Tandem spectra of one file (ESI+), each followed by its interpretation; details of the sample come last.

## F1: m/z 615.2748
strong (>30%): 247.111 615.280 [C26H43N6O9S+ precursor]
medium (5-30%): 369.177 129.102 240.134 150.058 [C5H12NO2S+] 248.114 351.166 209.093 222.124
weak (<5%): 181.098 249.108 195.113 370.180
C26H43N6O9S+; most likely C26H42N6O9S as [M+H]+. No structure assigned. Likely class: Polypeptides. Estimated probability 0.94. Elutes at 148 s.
Structure candidates for C26H42N6O9S [M+H]+, most likely first: CSCCC(NC(=O)C1CCCN1C(=O)C(CCC(=O)O)NC(=O)C(CCCCN)NC(=O)C1CCC(=O)N1)C(=O)O (in silico) (21%); none of these (79%)

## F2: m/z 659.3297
strong (>30%): 659.334 [C27H47N8O11+ precursor] 243.109 390.161 276.119
medium (5-30%): 213.123 [C10H17N2O3+] 244.129 384.223 171.113 [C8H15N2O2+] 132.076 [C4H10N3O2+] 129.101 157.097 [C7H13N2O2+] 355.125 373.134 [C14H21N4O8+] 259.091
C27H47N8O11+; most likely C27H46N8O11 as [M+H]+. No structure assigned. Likely class: Polypeptides. Estimated probability 0.96. Elutes at 158 s.

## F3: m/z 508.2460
strong (>30%): 110.070 [C5H8N3+] 508.251 [C22H34N7O7+ precursor] 227.114
medium (5-30%): 391.209 [C18H27N6O4+] 419.204 [C19H27N6O5+] 111.073 209.104
C22H34N7O7+; most likely C22H33N7O7 as [M+H]+. No structure assigned. Likely class: Polypeptides. Estimated probability 0.93. Elutes at 194 s.
Structure candidates for C22H33N7O7 [M+H]+, most likely first: CCC(C)C(NC(=O)CNC(=O)C1CCC(=O)N1)C(=O)NC(Cc1cnc[nH]1)C(=O)NC(C)C(=O)O (in silico) (21%); none of these (79%)

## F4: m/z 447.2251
strong (>30%): 104.052 [C4H10NS+] 116.070 [C5H10NO2+] 185.092 [C8H13N2O3+] 244.130 130.085 [C6H12NO2+] 203.103 [C8H15N2O4+] 147.076 [C5H11N2O3+]
medium (5-30%): 175.108 [C7H15N2O3+] 102.054 [C4H8NO2+] 110.070 [C5H8N3+] 247.111 [C10H19N2O3S+] 173.129 [C8H17N2O2+] 279.134 197.128 [C10H17N2O2+]
C19H35N4O6S+; most likely C19H34N4O6S as [M+H]+. No structure assigned. Estimated probability 0.94. Elutes at 159 s.

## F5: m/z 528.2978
strong (>30%): 217.118 [C9H17N2O4+] 183.149 211.144 [C11H19N2O2+] 312.192 [C15H26N3O4+] 318.166 528.301 [C24H42N5O8+ precursor]
medium (5-30%): 244.129 199.108 [C9H15N2O3+] 341.219 203.103 [C8H15N2O4+] 171.113 [C8H15N2O2+] 313.195 218.121 215.140
C24H42N5O8+; most likely C24H41N5O8 as [M+H]+. No structure assigned. Likely class: Polypeptides. Estimated probability 0.96. Elutes at 168 s.
Structure candidates for C24H41N5O8 [M+H]+, most likely first: CC(C)CC(NC(=O)C1CCCN1)C(=O)NC(C(=O)N1CCCC1C(=O)NC(C(=O)O)C(C)O)C(C)O (in silico) (13%); CCC(C)C(NC(=O)C1CCCN1)C(=O)NC(C(=O)N1CCCC1C(=O)NC(C(=O)O)C(C)O)C(C)O (in silico) (5%); none of these (82%)

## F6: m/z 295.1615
strong (>30%): 136.075 [C8H10NO+]
medium (5-30%): 119.048 [C8H7O+] 116.070 129.101 110.070 120.080 137.078
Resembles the [M+H]+ spectrum of Phenylalanylisoleucine (CCC(C)C(NC(=O)C(N)Cc1ccccc1)C(=O)O, m/z 279.1703); the precursor differs by +O. Likely C15H22N2O4, observed as [M+H]+. The scaffold is a hypothesis. Elutes at 185 s.

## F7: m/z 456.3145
strong (>30%): 215.139
medium (5-30%): 129.101 341.254 [C17H33N4O3+] 245.113 229.155 116.070 [C5H10NO2+] 197.165 [C11H21N2O+] 216.142 183.150 456.318 [C22H42N5O5+ precursor] 101.107 [C5H13N2+] 323.245 [C17H31N4O2+] 169.134 [C9H17N2O+] 167.081 [C8H11N2O2+]
C22H42N5O5+; most likely C22H41N5O5 as [M+H]+. No structure assigned. Estimated probability 1.00. Elutes at 178 s.

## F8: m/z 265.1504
strong (>30%): 120.080
medium (5-30%): 110.071 103.053 [C8H7+] 116.070 [C5H10NO2+] 166.086 [C9H12NO2+] 129.102 244.165 121.082 147.112 [C6H15N2O2+]
weak (<5%): 130.086 [C6H12NO2+]
C14H21N2O3+; most likely C14H20N2O3 as [M+H]+. No structure assigned. Likely class: Carboxylic acids and derivatives. Estimated probability 0.94. Elutes at 169 s.

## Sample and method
Source: Photorhabdus or Xenorhabdus
Acquired on: impact
Preparation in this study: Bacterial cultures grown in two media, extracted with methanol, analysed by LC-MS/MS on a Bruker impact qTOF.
Material: bacterial culture extract
Method: Bruker impact qTOF LC-MS/MS
Extract: methanol
Title: PhotoXeno Thai screen
Accession: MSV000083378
